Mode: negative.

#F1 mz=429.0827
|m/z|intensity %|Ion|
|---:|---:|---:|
|269.0092|5||
|283.0612|3|C16H11O5-|
|283.9960|3||
|295.0254|2||
|297.0039|4||
|297.0404|4|C16H9O6-|
|298.0124|5||
|299.0190|2||
|311.0198|8||
|312.0272|3||
|323.9916|6||
|324.9979|4||
|325.0355|17|C17H9O7-|
|325.0719|2|C18H13O6-|
|326.0406|2||
|327.0144|3||
|353.0300|23||
|354.0354|3||
|369.0622|4|C19H13O8- (C2H4O2 lost)|
|397.0563|43|C20H13O9- (CH4O lost)|
|398.0598|5||
|429.0826|100|precursor|
Interpretation: C21H17O10-; most likely C21H18O10 as [M-H]-. No structure assigned. Energy setting: 27.5.

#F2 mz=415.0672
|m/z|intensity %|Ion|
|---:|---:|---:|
|59.0125|15||
|71.0125|8||
|89.0229|5||
|135.0443|5||
|175.0395|4|C10H7O3-|
|227.0342|4||
|243.0296|5|C13H7O5-|
|258.0167|17||
|271.0251|5||
|272.0327|9|C14H8O6-•|
|274.0119|9||
|299.0911|8||
|300.0641|9|C16H12O6-•|
|301.0715|38|C16H13O6-|
|315.0878|7|C17H15O6- (C3O4 lost)|
|327.0870|5|C18H15O6- (C2O4 lost)|
|343.0820|16|C18H15O7- (C2O3 lost)|
|353.0669|10|C19H13O7- (CH2O3 lost)|
|369.0610|5|C19H13O8- (CH2O2 lost)|
|371.0770|84|C19H15O8- (CO2 lost)|
|372.0807|9||
|415.0671|100|precursor|
Interpretation: Composition C20H15O10-; not identified further. Energy setting: 27.5.

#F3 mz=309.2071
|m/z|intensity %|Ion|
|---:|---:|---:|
|111.0804|35||
|169.1224|8||
|197.1177|100|C11H17O3-|
|198.1211|4||
|209.1541|5|C13H21O2-|
|211.1333|10|C12H19O3- (C6H10O lost)|
|291.1969|17|C18H27O3- (H2O lost)|
|309.2070|28|precursor|
Interpretation: Composition C18H29O4-; not identified further. Energy setting: 27.5.

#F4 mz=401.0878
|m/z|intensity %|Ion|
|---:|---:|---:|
|121.0286|10||
|132.0204|5||
|160.0158|7||
|172.0158|17||
|188.0109|9||
|200.0108|15||
|216.0058|24||
|228.0058|6||
|244.0008|21||
|271.9962|39||
|286.0122|7||
|299.9910|100||
|300.9948|9||
|307.0621|6|C18H11O5- (C2H6O4 lost)|
|312.0639|8||
|313.0712|17|C17H13O6- (C3H4O3 lost)|
|332.0173|72|C15H8O9-•|
|333.0204|5||
|341.0675|5|C18H13O7- (C2H4O2 lost)|
|369.0614|63|C19H13O8- (CH4O lost)|
|370.0645|5||
|401.0875|16|precursor|
Interpretation: Composition C20H17O9-; not identified further. Energy setting: 27.5.

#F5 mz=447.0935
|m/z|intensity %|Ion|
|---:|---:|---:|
|59.0126|6||
|125.0233|5||
|227.0346|65|C13H7O4-|
|228.0378|4||
|229.0503|5|C13H9O4-|
|243.0304|5||
|255.0298|82||
|256.0353|12||
|271.0251|5||
|284.0326|79|C15H8O6-•|
|285.0403|100|C15H9O6-|
|286.0432|9||
|429.0827|38||
|447.0935|79|precursor|
Interpretation: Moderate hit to Kaempferol-3-O-glucoside, O=c1c(OC2OC(CO)C(O)C(O)C2O)c(-c2ccc(O)cc2)oc2cc(O)cc(O)c12; C21H20O11 as [M-H]-. The formula is firmer than the structure. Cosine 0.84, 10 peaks. Energy setting: 27.5.

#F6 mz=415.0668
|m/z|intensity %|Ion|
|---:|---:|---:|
|71.0125|4||
|227.0347|11|C13H7O4-|
|245.0088|10||
|255.0291|5||
|255.0661|5|C15H11O4-|
|269.0107|4||
|269.0429|3||
|271.0248|4||
|283.0615|4|C16H11O5-|
|284.0686|4||
|285.0041|7||
|299.0197|8||
|299.0558|3|C16H11O6-|
|299.0922|3|C17H15O5-|
|301.0354|4|C15H9O7-|
|327.0876|8|C18H15O6- (C2O4 lost)|
|343.0818|3|C18H15O7- (C2O3 lost)|
|353.0673|5|C19H13O7- (CH2O3 lost)|
|371.0770|43|C19H15O8- (CO2 lost)|
|372.0804|4||
|397.0561|8|C20H13O9- (H2O lost)|
|415.0671|100|precursor|
Interpretation: Composition C20H15O10-; not identified further. Energy setting: 27.5.

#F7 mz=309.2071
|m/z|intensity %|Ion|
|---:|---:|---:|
|113.0961|3||
|165.1274|5||
|181.1228|5|C11H17O2-|
|193.1223|2||
|195.1383|2|C12H19O2-|
|211.1339|5|C12H19O3- (C6H10O lost)|
|221.1542|3|C14H21O2- (C4H8O2 lost)|
|240.1367|2||
|247.2072|5|C17H27O- (CH2O3 lost)|
|273.1862|4|C18H25O2- (2 H2O lost)|
|281.2111|2||
|291.1966|52|C18H27O3- (H2O lost)|
|292.2001|5||
|309.2070|100|precursor|
Interpretation: Composition C18H29O4-; not identified further. Likely class: Fatty Acyls. Energy setting: 27.5.

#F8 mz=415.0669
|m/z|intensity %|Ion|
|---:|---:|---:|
|243.1024|62||
|255.1028|64||
|270.9882|13||
|271.0973|29||
|274.0119|19||
|282.0161|18||
|283.0667|16||
|283.0930|16||
|297.0762|17|C17H13O5-|
|298.9847|13||
|299.0929|59|C17H15O5-|
|299.9916|32||
|316.9939|16||
|325.0707|24||
|327.0514|46|C17H11O7- (C3H4O3 lost)|
|327.0881|60|C18H15O6- (C2O4 lost)|
|341.0666|13|C18H13O7- (C2H2O3 lost)|
|353.0664|52|C19H13O7- (CH2O3 lost)|
|371.0768|98|C19H15O8- (CO2 lost)|
|397.0560|90|C20H13O9- (H2O lost)|
|398.0600|13||
|415.0678|100|precursor|
Interpretation: Composition C20H15O10-; not identified further. Energy setting: 27.5.

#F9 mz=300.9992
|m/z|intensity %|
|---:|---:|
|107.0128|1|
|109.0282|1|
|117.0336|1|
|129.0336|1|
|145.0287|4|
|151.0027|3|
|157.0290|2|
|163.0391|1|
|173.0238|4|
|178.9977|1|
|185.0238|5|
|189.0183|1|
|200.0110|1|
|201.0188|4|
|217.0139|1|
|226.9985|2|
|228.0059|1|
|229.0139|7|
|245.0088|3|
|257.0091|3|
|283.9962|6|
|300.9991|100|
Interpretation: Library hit: Ellagic acid; C14H6O8; [M-H]-; O=c1oc2c(O)c(O)cc3c(=O)oc4c(O)c(O)cc1c4c23. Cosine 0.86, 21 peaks. Energy setting: 27.5.

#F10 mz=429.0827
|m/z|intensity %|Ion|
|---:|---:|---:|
|201.0188|4||
|216.0058|2||
|229.0137|5||
|244.0014|2||
|245.0089|3||
|255.0300|2||
|257.0089|2||
|283.0247|2||
|296.0335|3||
|297.0753|3||
|299.0567|4|C16H11O6-|
|299.9915|5||
|300.9993|11||
|303.0143|6||
|309.0765|2|C18H13O5-|
|325.0714|9|C18H13O6-|
|326.0793|2|C18H14O6-•|
|327.0516|4|C17H11O7-|
|337.0356|2||
|353.0659|6||
|357.0973|2|C19H17O7- (C2O3 lost)|
|429.0828|100|precursor|
Interpretation: C21H17O10-; most likely C21H18O10 as [M-H]-. No structure assigned. Energy setting: 27.5.

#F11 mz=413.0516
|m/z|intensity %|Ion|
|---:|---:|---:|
|147.0081|5||
|202.9983|9||
|217.9847|5||
|245.0085|4||
|245.9798|5||
|246.9882|18||
|251.0347|3||
|259.9961|19||
|269.0093|28||
|270.0148|3||
|273.9767|6||
|281.0817|3|C17H13O4-|
|295.0249|14||
|297.0764|9|C17H13O5-|
|307.0246|4||
|309.0404|15|C17H9O6-|
|323.0560|7|C18H11O6- (C2H2O4 lost)|
|325.0719|44|C18H13O6- (C2O4 lost)|
|326.0764|4||
|341.0660|6|C18H13O7- (C2O3 lost)|
|369.0617|23|C19H13O8- (CO2 lost)|
|413.0515|100|precursor|
Interpretation: C20H13O10-; most likely C20H14O10 as [M-H]-. No structure assigned. Energy setting: 27.5.
Candidates for C20H14O10 [M-H]-, with the chance of each: CCc1c(O)c2c(c(O)c1C(C)=O)C(=O)c1c(cc(O)c(C(=O)O)c1C(=O)O)C2=O, p=0.25; something else, p=0.75

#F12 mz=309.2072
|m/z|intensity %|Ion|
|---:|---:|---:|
|151.0391|4||
|151.0756|9||
|152.0834|7||
|163.1122|5|C11H15O-|
|165.1277|8|C11H17O-|
|181.1228|4|C11H17O2-|
|197.1177|7|C11H17O3-|
|209.1541|13|C13H21O2-|
|247.2069|8|C17H27O- (CH2O3 lost)|
|291.1966|100|C18H27O3- (H2O lost)|
|292.2003|10||
|309.2072|81|precursor|
Interpretation: Composition C18H29O4-; not identified further. Energy setting: 27.5.

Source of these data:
Species named by the depositors: Triadica sebifera
Acquired on: Q Exactive
Project: Reference metabolome of Triadica sebifera, several tissues, redundant spectra removed
